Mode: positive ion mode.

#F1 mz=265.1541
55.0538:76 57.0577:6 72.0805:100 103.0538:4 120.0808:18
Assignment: C14H20N2O3, seen as [M+H]+. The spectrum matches Valylphenylalanine, CC(C)C(N)C(=O)NC(Cc1ccccc1)C(=O)O (MSI level 2). Belongs to Organic acids and derivatives / Carboxylic acids and derivatives. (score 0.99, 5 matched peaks). Retention time: 142 s.
Peaks: m/z 55.0538 C4H7+ | m/z 72.0805 C4H10N+ valine immonium | m/z 103.0538 C8H7+ | m/z 120.0808 C8H10N+ phenylalanine immonium

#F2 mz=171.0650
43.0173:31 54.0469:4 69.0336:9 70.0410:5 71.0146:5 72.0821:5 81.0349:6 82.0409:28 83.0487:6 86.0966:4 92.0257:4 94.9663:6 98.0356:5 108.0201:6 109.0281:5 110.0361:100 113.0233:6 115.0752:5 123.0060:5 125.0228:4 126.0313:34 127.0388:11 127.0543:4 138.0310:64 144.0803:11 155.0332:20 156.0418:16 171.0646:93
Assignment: Ion C8H11O4+, likely [M+H]+ of C8H10O4; structure open. Confidence 0.97. Retention time: 155 s.
Possible structures for C8H10O4 [M+H]+ (probability): 2,3-dimethoxy-6-methylpyran-4-one, COc1oc(C)cc(=O)c1OC 0.23 | 3,5-dimethoxy-2-methylpyran-4-one, COc1coc(C)c(OC)c1=O 0.12 | COc1c(C)oc(C)c(O)c1=O (in silico) 0.03 | not listed 0.62
Peaks: m/z 43.0173 C2H3O+ | m/z 69.0336 C4H5O+ | m/z 83.0487 C5H7O+ | m/z 109.0281 C6H5O2+ | m/z 110.0361 C6H6O2+• | m/z 113.0233 C5H5O3+ | m/z 115.0752 C6H11O2+ | m/z 125.0228 C6H5O3+ | m/z 126.0313 C6H6O3+• | m/z 127.0388 C6H7O3+ | m/z 138.0310 C7H6O3+• | m/z 155.0332 C7H7O4+ | m/z 156.0418 C7H8O4+• | m/z 171.0646 C8H11O4+ (precursor)

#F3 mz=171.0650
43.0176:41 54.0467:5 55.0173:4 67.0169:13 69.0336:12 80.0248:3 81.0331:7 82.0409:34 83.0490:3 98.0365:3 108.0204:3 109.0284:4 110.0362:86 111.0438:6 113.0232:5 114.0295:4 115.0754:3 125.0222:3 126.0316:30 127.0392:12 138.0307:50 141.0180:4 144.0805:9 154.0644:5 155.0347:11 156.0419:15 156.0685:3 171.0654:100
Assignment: Ion C8H11O4+, likely [M+H]+ of C8H10O4; structure open. Confidence 0.99. Retention time: 151 s.
Possible structures for C8H10O4 [M+H]+ (probability): 2,3-dimethoxy-6-methylpyran-4-one, COc1oc(C)cc(=O)c1OC 0.23 | 3,5-dimethoxy-2-methylpyran-4-one, COc1coc(C)c(OC)c1=O 0.12 | COc1c(C)oc(C)c(O)c1=O (in silico) 0.03 | not listed 0.62
Peaks: m/z 43.0176 C2H3O+ | m/z 55.0173 C3H3O+ | m/z 67.0169 C4H3O+ | m/z 69.0336 C4H5O+ | m/z 81.0331 C5H5O+ | m/z 109.0284 C6H5O2+ | m/z 110.0362 C6H6O2+• | m/z 111.0438 C6H7O2+ | m/z 113.0232 C5H5O3+ | m/z 126.0316 C6H6O3+• | m/z 127.0392 C6H7O3+ | m/z 138.0307 C7H6O3+• | m/z 141.0180 C6H5O4+ | m/z 156.0419 C7H8O4+• | m/z 171.0654 C8H11O4+ (precursor)

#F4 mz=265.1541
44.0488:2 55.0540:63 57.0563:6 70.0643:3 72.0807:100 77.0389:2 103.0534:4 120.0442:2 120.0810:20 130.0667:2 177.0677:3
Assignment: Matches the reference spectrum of Valylphenylalanine. Formula C14H20N2O3, ion [M+H]+, structure CC(C)C(N)C(=O)NC(Cc1ccccc1)C(=O)O. (Carboxylic acids and derivatives). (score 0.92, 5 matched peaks). Retention time: 146 s.
Peaks: m/z 55.0540 C4H7+ | m/z 72.0807 C4H10N+ valine immonium | m/z 103.0534 C8H7+ | m/z 120.0810 C8H10N+ phenylalanine immonium

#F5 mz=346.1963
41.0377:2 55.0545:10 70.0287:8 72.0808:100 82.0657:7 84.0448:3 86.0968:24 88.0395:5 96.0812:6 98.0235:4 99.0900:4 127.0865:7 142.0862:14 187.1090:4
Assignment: Ion C15H28N3O6+, likely [M+H]+ of C15H27N3O6; structure open. Likely class: Polypeptides. Confidence 0.93. Retention time: 142 s.
Peaks: m/z 55.0545 C4H7+ | m/z 70.0287 C3H4NO+ | m/z 72.0808 C4H10N+ | m/z 82.0657 C5H8N+ | m/z 86.0968 C5H12N+ | m/z 88.0395 C3H6NO2+ | m/z 96.0812 C6H10N+ | m/z 98.0235 C4H4NO2+ | m/z 127.0865 C6H11N2O+ | m/z 142.0862 C7H12NO2+

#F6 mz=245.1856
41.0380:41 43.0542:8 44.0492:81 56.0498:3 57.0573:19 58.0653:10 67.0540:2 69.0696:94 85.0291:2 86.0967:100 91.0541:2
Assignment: Ion C12H25N2O3+, likely [M+H]+ of C12H24N2O3; structure open. Likely class: Carboxylic acids and derivatives. Confidence 0.99. Retention time: 140 s.
Peaks: m/z 41.0380 C3H5+ | m/z 43.0542 C3H7+ | m/z 44.0492 C2H6N+ | m/z 58.0653 C3H8N+ | m/z 69.0696 C5H9+ | m/z 86.0967 C5H12N+

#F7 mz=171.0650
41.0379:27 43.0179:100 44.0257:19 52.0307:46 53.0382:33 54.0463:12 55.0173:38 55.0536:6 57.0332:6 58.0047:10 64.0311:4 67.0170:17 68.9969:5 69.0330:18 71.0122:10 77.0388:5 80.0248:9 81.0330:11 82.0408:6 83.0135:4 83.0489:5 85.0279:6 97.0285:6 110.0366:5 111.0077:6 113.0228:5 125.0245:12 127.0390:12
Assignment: Ion C8H11O4+, likely [M+H]+ of C8H10O4; structure open. Confidence 0.98. Retention time: 154 s.
Possible structures for C8H10O4 [M+H]+ (probability): 2,3-dimethoxy-6-methylpyran-4-one, COc1oc(C)cc(=O)c1OC 0.23 | COc1c(CO)oc(C)cc1=O (in silico) 0.04 | not listed 0.73
Peaks: m/z 41.0379 C3H5+ | m/z 43.0179 C2H3O+ | m/z 53.0382 C4H5+ | m/z 55.0173 C3H3O+ | m/z 55.0536 C4H7+ | m/z 57.0332 C3H5O+ | m/z 67.0170 C4H3O+ | m/z 68.9969 C3HO2+ | m/z 69.0330 C4H5O+ | m/z 71.0122 C3H3O2+ | m/z 77.0388 C6H5+ | m/z 81.0330 C5H5O+ | m/z 83.0135 C4H3O2+ | m/z 83.0489 C5H7O+ | m/z 85.0279 C4H5O2+ | m/z 97.0285 C5H5O2+ | m/z 111.0077 C5H3O3+ | m/z 113.0228 C5H5O3+ | m/z 127.0390 C6H7O3+

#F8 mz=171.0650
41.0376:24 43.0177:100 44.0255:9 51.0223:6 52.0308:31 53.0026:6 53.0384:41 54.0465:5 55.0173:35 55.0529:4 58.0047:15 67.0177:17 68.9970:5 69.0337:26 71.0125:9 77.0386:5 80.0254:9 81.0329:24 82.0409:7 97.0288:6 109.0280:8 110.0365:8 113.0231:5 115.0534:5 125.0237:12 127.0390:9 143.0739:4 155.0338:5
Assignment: Ion C8H11O4+, likely [M+H]+ of C8H10O4; structure open. Confidence 0.99. Retention time: 151 s.
Possible structures for C8H10O4 [M+H]+ (probability): 2,3-dimethoxy-6-methylpyran-4-one, COc1oc(C)cc(=O)c1OC 0.23 | COc1c(CO)oc(C)cc1=O (in silico) 0.04 | not listed 0.73
Peaks: m/z 41.0376 C3H5+ | m/z 43.0177 C2H3O+ | m/z 51.0223 C4H3+ | m/z 53.0026 C3HO+ | m/z 53.0384 C4H5+ | m/z 55.0173 C3H3O+ | m/z 67.0177 C4H3O+ | m/z 68.9970 C3HO2+ | m/z 69.0337 C4H5O+ | m/z 71.0125 C3H3O2+ | m/z 77.0386 C6H5+ | m/z 81.0329 C5H5O+ | m/z 97.0288 C5H5O2+ | m/z 109.0280 C6H5O2+ | m/z 113.0231 C5H5O3+ | m/z 125.0237 C6H5O3+ | m/z 127.0390 C6H7O3+ | m/z 155.0338 C7H7O4+

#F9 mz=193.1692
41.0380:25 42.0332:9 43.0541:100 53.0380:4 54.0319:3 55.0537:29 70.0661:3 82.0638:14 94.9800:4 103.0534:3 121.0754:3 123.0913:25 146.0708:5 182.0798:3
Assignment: Ion formula probably C12H21N2+. Confidence 0.88. Retention time: 150 s.
Peaks: m/z 41.0380 C3H5+ | m/z 42.0332 C2H4N+ | m/z 43.0541 C3H7+ | m/z 55.0537 C4H7+ | m/z 123.0913 C7H11N2+

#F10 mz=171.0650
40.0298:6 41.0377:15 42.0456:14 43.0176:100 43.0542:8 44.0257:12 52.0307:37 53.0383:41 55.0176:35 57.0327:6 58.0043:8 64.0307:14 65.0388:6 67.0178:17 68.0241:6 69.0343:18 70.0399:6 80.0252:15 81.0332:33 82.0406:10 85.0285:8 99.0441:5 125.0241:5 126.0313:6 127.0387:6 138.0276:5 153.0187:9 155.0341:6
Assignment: Ion C8H11O4+, likely [M+H]+ of C8H10O4; structure open. Confidence 0.96. Retention time: 155 s.
Possible structures for C8H10O4 [M+H]+ (probability): 2,3-dimethoxy-6-methylpyran-4-one, COc1oc(C)cc(=O)c1OC 0.23 | COc1c(CO)oc(C)cc1=O (in silico) 0.04 | not listed 0.73
Peaks: m/z 41.0377 C3H5+ | m/z 43.0176 C2H3O+ | m/z 43.0542 C3H7+ | m/z 53.0383 C4H5+ | m/z 55.0176 C3H3O+ | m/z 57.0327 C3H5O+ | m/z 64.0307 C5H4+• | m/z 65.0388 C5H5+ | m/z 67.0178 C4H3O+ | m/z 69.0343 C4H5O+ | m/z 80.0252 C5H4O+• | m/z 81.0332 C5H5O+ | m/z 85.0285 C4H5O2+ | m/z 99.0441 C5H7O2+ | m/z 125.0241 C6H5O3+ | m/z 127.0387 C6H7O3+ | m/z 155.0341 C7H7O4+

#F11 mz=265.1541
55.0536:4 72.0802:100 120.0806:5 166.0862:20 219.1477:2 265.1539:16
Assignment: [M+H]+ of Valylphenylalanine (C14H20N2O3); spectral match. C(C)(C)C(N)C(=O)NC(Cc1ccccc1)C(=O)O. Belongs to Carboxylic acids and derivatives. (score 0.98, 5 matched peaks). Retention time: 146 s.
Peaks: m/z 55.0536 C4H7+ | m/z 72.0802 C4H10N+ valine immonium | m/z 120.0806 C8H10N+ phenylalanine immonium | m/z 166.0862 C9H12NO2+ | m/z 265.1539 C14H21N2O3+ (precursor)

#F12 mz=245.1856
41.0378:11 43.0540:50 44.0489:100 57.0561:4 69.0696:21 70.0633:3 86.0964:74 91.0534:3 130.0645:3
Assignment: Putatively Leucylleucine (C12H24N2O3, [M+H]+): CC(C)CC(N)C(O)=NC(CC(C)C)C(=O)O Regioisomers cannot be ruled out by MS2. Class: Organic acids and derivatives > Carboxylic acids and derivatives. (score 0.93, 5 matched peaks). Retention time: 145 s.
Peaks: m/z 41.0378 C3H5+ | m/z 43.0540 C3H7+ | m/z 44.0489 C2H6N+ | m/z 69.0696 C5H9+ | m/z 86.0964 C5H12N+

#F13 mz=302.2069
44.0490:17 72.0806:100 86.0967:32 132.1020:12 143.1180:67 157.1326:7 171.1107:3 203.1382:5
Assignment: Ion C14H28N3O4+, likely [M+H]+ of C14H27N3O4; structure open. Confidence 0.97. Retention time: 140 s.
Possible structures for C14H27N3O4 [M+H]+ (probability): Ala-Val-Ile, CCC(C)C(NC(=O)C(NC(=O)C(C)N)C(C)C)C(=O)O 0.17 | Ala-Val-Leu, CC(C)CC(NC(=O)C(NC(=O)C(C)N)C(C)C)C(=O)O 0.12 | not listed 0.71
Peaks: m/z 44.0490 C2H6N+ | m/z 72.0806 C4H10N+ | m/z 86.0967 C5H12N+ | m/z 132.1020 C6H14NO2+ | m/z 143.1180 C7H15N2O+ | m/z 157.1326 C8H17N2O+ | m/z 203.1382 C9H19N2O3+

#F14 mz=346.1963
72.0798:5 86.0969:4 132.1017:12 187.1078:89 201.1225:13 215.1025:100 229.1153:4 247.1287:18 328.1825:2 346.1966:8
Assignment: Ion C15H28N3O6+, likely [M+H]+ of C15H27N3O6; structure open. Likely class: Polypeptides. Confidence 0.93. Retention time: 141 s.
Peaks: m/z 72.0798 C4H10N+ | m/z 86.0969 C5H12N+ | m/z 132.1017 C6H14NO2+ | m/z 187.1078 C8H15N2O3+ | m/z 201.1225 C9H17N2O3+ | m/z 215.1025 C9H15N2O4+ | m/z 247.1287 C10H19N2O5+ | m/z 346.1966 C15H28N3O6+ (precursor)

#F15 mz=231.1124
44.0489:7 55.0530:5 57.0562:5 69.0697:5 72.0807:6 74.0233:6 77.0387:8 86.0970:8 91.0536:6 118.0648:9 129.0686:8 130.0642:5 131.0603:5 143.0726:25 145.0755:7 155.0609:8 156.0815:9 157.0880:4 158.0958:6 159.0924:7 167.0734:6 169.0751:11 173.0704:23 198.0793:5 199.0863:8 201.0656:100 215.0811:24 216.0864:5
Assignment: Ion C13H15N2O2+, likely [M+H]+ of C13H14N2O2; structure open. Confidence 0.94. Retention time: 154 s.
Peaks: m/z 44.0489 C2H6N+ | m/z 69.0697 C5H9+ | m/z 72.0807 C4H10N+ | m/z 74.0233 C2H4NO2+ | m/z 77.0387 C6H5+ | m/z 91.0536 C7H7+ | m/z 118.0648 C8H8N+ | m/z 130.0642 C9H8N+ | m/z 131.0603 C8H7N2+ | m/z 143.0726 C10H9N+• | m/z 155.0609 C10H7N2+ | m/z 156.0815 C11H10N+ | m/z 158.0958 C11H12N+ | m/z 159.0924 C10H11N2+ | m/z 169.0751 C11H9N2+ | m/z 173.0704 C10H9N2O+ | m/z 199.0863 C12H11N2O+ | m/z 201.0656 C11H9N2O2+ | m/z 215.0811 C12H11N2O2+

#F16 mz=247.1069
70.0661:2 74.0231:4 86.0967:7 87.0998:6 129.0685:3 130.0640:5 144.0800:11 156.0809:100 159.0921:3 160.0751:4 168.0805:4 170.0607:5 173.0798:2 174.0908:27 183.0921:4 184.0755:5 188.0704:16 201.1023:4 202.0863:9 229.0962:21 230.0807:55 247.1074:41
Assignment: Ion C13H15N2O3+, likely [M+H]+ of C13H14N2O3; structure open. Confidence 0.93. Retention time: 145 s.
Possible structures for C13H14N2O3 [M+H]+ (probability): O=C(O)C1Cc2c([nH]c3ccccc23)C(CO)N1 0.43 | 2-amino-5-(1H-indol-3-yl)-4-oxopentanoic acid, NC(CC(=O)Cc1c[nH]c2ccccc12)C(=O)O 0.04 | not listed 0.53
Peaks: m/z 74.0231 C2H4NO2+ | m/z 130.0640 C9H8N+ | m/z 144.0800 C10H10N+ | m/z 156.0809 C11H10N+ | m/z 160.0751 C10H10NO+ | m/z 170.0607 C11H8NO+ | m/z 174.0908 C11H12NO+ | m/z 183.0921 C12H11N2+ | m/z 184.0755 C12H10NO+ | m/z 188.0704 C11H10NO2+ | m/z 202.0863 C12H12NO2+ | m/z 229.0962 C13H13N2O2+ | m/z 230.0807 C13H12NO3+ | m/z 247.1074 C13H15N2O3+ (precursor)

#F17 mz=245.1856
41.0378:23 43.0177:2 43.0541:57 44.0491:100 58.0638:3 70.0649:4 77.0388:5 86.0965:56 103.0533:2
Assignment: Putatively Leucylleucine (C12H24N2O3, [M+H]+): CC(C)CC(N)C(O)=NC(CC(C)C)C(=O)O Regioisomers cannot be ruled out by MS2. Class: Carboxylic acids and derivatives. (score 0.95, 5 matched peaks). Retention time: 148 s.
Peaks: m/z 41.0378 C3H5+ | m/z 43.0541 C3H7+ | m/z 44.0491 C2H6N+ | m/z 86.0965 C5H12N+

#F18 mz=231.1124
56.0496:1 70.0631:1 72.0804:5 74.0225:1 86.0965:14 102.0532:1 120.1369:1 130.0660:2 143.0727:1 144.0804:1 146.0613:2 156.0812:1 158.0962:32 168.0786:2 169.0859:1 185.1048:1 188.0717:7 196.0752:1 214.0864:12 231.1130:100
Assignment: [M+H]+ of C13H14N2O2. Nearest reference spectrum Tetrahydroharman-3-carboxylic acid, CC1NC(C(=O)O)Cc2c1[nH]c1ccccc21; the fit is partial, so an isomer is as likely. Class: Alkaloids and derivatives / Harmala alkaloids. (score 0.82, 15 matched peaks). Retention time: 155 s.
Peaks: m/z 56.0496 C3H6N+ | m/z 144.0804 C10H10N+ | m/z 158.0962 C11H12N+ | m/z 196.0752 C13H10NO+ | m/z 214.0864 C13H12NO2+ | m/z 231.1130 C13H15N2O2+ (precursor)

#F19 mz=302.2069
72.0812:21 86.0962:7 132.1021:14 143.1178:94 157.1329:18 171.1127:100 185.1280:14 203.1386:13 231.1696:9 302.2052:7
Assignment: Ion C14H28N3O4+, likely [M+H]+ of C14H27N3O4; structure open. Likely class: Polypeptides. Confidence 0.98. Retention time: 140 s.
Possible structures for C14H27N3O4 [M+H]+ (probability): Val-Ala-Ile, CCC(C)C(NC(=O)C(C)NC(=O)C(N)C(C)C)C(=O)O 0.12 | Val-Ala-Leu, CC(C)CC(NC(=O)C(C)NC(=O)C(N)C(C)C)C(=O)O 0.09 | not listed 0.79
Peaks: m/z 72.0812 C4H10N+ | m/z 86.0962 C5H12N+ | m/z 132.1021 C6H14NO2+ | m/z 143.1178 C7H15N2O+ | m/z 157.1329 C8H17N2O+ | m/z 171.1127 C8H15N2O2+ | m/z 185.1280 C9H17N2O2+ | m/z 203.1386 C9H19N2O3+ | m/z 231.1696 C11H23N2O3+ | m/z 302.2052 C14H28N3O4+ (precursor)

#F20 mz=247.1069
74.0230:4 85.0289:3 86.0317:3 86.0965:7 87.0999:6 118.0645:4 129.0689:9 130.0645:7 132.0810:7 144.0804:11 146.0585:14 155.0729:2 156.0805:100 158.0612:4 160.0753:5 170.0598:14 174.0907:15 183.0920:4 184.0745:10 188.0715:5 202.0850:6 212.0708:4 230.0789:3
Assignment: Ion C13H15N2O3+, likely [M+H]+ of C13H14N2O3; structure open. Confidence 0.95. Retention time: 145 s.
Possible structures for C13H14N2O3 [M+H]+ (probability): O=C(O)C1Cc2c([nH]c3ccccc23)C(CO)N1 0.38 | 3-(2-acetyl-1H-indol-3-yl)-2-aminopropanoic acid, CC(=O)c1[nH]c2ccccc2c1CC(N)C(=O)O 0.04 | 3-(3-acetylindol-3-yl)-2-aminopropanoic acid, CC(=O)C1(CC(N)C(=O)O)C=Nc2ccccc21 0.03 | not listed 0.55
Peaks: m/z 118.0645 C8H8N+ | m/z 129.0689 C10H9+ | m/z 130.0645 C9H8N+ | m/z 132.0810 C9H10N+ | m/z 144.0804 C10H10N+ | m/z 156.0805 C11H10N+ | m/z 160.0753 C10H10NO+ | m/z 170.0598 C11H8NO+ | m/z 174.0907 C11H12NO+ | m/z 183.0920 C12H11N2+ | m/z 184.0745 C12H10NO+ | m/z 202.0850 C12H12NO2+

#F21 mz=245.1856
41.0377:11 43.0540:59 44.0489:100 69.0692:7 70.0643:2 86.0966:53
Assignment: [M+H]+ of Leucylleucine (C12H24N2O3); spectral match. CC(C)CC(N)C(O)=NC(CC(C)C)C(=O)O Stereochemistry is not determined. Compound class: Organic acids and derivatives / Carboxylic acids and derivatives. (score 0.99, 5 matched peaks). Retention time: 147 s.
Peaks: m/z 41.0377 C3H5+ | m/z 43.0540 C3H7+ | m/z 44.0489 C2H6N+ | m/z 69.0692 C5H9+ | m/z 86.0966 C5H12N+

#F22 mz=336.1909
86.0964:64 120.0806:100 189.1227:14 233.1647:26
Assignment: Ion C17H26N3O4+, likely [M+H]+ of C17H25N3O4; structure open. Confidence 0.78. Retention time: 144 s.
Possible structures for C17H25N3O4 [M+H]+ (probability): Leu-Phe-Gly, CC(C)CC(N)C(=O)NC(Cc1ccccc1)C(=O)NCC(=O)O 0.35 | Gly-Leu-Phe, CC(C)CC(NC(=O)CN)C(=O)NC(Cc1ccccc1)C(=O)O 0.08 | Leu-Gly-Phe, CC(C)CC(N)C(=O)NCC(=O)NC(Cc1ccccc1)C(=O)O 0.08 | Phe-Leu-Gly, CC(C)CC(NC(=O)C(N)Cc1ccccc1)C(=O)NCC(=O)O 0.07 | Phe-Ile-Gly, CCC(C)C(NC(=O)C(N)Cc1ccccc1)C(=O)NCC(=O)O 0.06 | not listed 0.36
Peaks: m/z 86.0964 C5H12N+ | m/z 120.0806 C8H10N+ | m/z 189.1227 C8H17N2O3+ | m/z 233.1647 C14H21N2O+

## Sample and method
Organism: Penicillium atrosanguineum
MS platform: 6545 Q-TOF LC/MS
Study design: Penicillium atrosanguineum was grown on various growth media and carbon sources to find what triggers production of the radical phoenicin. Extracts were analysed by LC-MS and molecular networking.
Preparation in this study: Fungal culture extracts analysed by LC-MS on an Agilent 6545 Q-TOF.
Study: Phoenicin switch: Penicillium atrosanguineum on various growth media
